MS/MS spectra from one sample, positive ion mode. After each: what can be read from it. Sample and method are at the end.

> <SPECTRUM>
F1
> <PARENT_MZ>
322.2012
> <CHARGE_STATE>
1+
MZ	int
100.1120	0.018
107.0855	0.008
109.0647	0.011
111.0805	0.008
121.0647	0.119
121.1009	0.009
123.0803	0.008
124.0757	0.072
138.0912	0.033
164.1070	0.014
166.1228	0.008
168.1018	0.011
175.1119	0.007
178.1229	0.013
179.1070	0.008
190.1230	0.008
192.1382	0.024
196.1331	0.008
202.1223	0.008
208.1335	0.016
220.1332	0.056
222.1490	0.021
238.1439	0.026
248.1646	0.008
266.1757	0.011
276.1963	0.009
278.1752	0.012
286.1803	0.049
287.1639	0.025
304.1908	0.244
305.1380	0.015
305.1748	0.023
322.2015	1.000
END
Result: Composition C18H28NO4+; not identified further. Eluted at 6.7 min.
Fragment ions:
- 322.2015: precursor
- 305.1748: C18H25O4+ (NH3 lost)
- 304.1908: C18H26NO3+ (H2O lost)
- 287.1639: C18H23O3+ (H2O + NH3 lost)
- 286.1803: C18H24NO2+ (2 H2O lost)
- 278.1752: C16H24NO3+ (C2H4O lost)
- 266.1757: C15H24NO3+ (C3H4O lost)
- 238.1439: C13H20NO3+ (C5H8O lost)
- 222.1490: C13H20NO2+
- 220.1332: C13H18NO2+
- 208.1335: C12H18NO2+
- 192.1382: C12H18NO+
- 178.1229: C11H16NO+
- 168.1018: C9H14NO2+
- 164.1070: C10H14NO+
- 138.0912: C8H12NO+
- 124.0757: C7H10NO+
- 121.0647: C8H9O+
- 109.0647: C7H9O+
- 100.1120: C6H14N+

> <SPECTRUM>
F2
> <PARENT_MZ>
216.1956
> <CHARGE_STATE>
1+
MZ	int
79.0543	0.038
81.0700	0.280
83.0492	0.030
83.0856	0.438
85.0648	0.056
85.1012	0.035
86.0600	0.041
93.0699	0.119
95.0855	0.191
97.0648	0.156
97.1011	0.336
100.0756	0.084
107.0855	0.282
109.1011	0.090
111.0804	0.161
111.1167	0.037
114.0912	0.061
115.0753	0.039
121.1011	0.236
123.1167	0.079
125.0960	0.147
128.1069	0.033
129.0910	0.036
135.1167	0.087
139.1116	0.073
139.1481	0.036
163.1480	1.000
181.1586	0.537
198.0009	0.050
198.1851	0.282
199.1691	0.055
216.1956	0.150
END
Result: Composition C12H26NO2+; not identified further. Eluted at 6.4 min.
Fragment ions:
- 216.1956: precursor
- 199.1691: C12H23O2+ (NH3 lost)
- 198.1851: C12H24NO+ (H2O lost)
- 181.1586: C12H21O+ (H2O + NH3 lost)
- 163.1480: C12H19+ (2 H2O + NH3 lost)
- 139.1116: C9H15O+ (C3H11NO lost)
- 135.1167: C10H15+ (C2H11NO2 lost)
- 123.1167: C9H15+ (C3H11NO2 lost)
- 121.1011: C9H13+ (C3H13NO2 lost)
- 114.0912: C6H12NO+
- 111.0804: C7H11O+
- 109.1011: C8H13+
- 107.0855: C8H11+
- 100.0756: C5H10NO+
- 97.1011: C7H13+
- 97.0648: C6H9O+
- 95.0855: C7H11+
- 93.0699: C7H9+
- 86.0600: C4H8NO+
- 85.0648: C5H9O+
- 83.0856: C6H11+
- 81.0700: C6H9+

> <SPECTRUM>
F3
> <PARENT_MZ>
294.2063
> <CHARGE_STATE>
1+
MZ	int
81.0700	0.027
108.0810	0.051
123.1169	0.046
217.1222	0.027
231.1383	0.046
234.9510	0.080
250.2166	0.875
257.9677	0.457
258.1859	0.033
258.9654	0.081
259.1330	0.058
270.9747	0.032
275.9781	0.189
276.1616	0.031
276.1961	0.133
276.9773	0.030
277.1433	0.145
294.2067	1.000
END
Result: Composition C17H28NO3+; not identified further. Eluted at 6.7 min.
Fragment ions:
- 294.2067: precursor
- 276.1961: C17H26NO2+ (H2O lost)
- 250.2166: C16H28NO+ (CO2 lost)
- 231.1383: C15H19O2+ (C2H9NO lost)
- 123.1169: C9H15+
- 108.0810: C7H10N+

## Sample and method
Source given for the study: environmental samples
Instrument: Q Exactive
Extract: solid phase extraction (PPL), methanol
Material: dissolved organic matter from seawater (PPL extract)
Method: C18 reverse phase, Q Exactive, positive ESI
Project: Lab ETNP 2017 and 2018
